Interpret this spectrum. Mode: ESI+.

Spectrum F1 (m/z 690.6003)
> 341.3038 -> I=100 = C21H41O3+
> 389.3033 -> I=52 = C25H41O3+
> 265.0905 -> I=42
> 95.0854 -> I=29 = C7H11+
> 315.2657 -> I=27
> 109.1010 -> I=20 = C8H13+
> 247.0809 -> I=18
> 121.1008 -> I=14 = C9H13+
> 97.1008 -> I=14 = C7H13+
> 297.2581 -> I=13 = C22H33+
> 266.0943 -> I=12
> 217.1931 -> I=10
> 203.1783 -> I=10 = C15H23+
> 105.0694 -> I=9 = C8H9+
> 248.0825 -> I=9
> 566.6848 -> I=8
> 655.5486 -> I=8
> 672.5052 -> I=8
Result: Likely formula C43H76O5 ([M+NH4]+, ion C43H80NO5+). RT = 63.3 min

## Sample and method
Sample origin: Mus musculus
Instrument: LTQ Orbitrap Velos
Preparation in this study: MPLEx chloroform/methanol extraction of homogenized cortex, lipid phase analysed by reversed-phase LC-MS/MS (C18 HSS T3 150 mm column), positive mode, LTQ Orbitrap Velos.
This injection: extract: MPLEx chloroform/methanol, lipid phase; strain: C57BL/6J; time: 1 days; method: LC-MS/MS lipidomics, positive mode, C18 150 mm; treatment: West Nile virus E218A mutant; material: brain cortex
Study: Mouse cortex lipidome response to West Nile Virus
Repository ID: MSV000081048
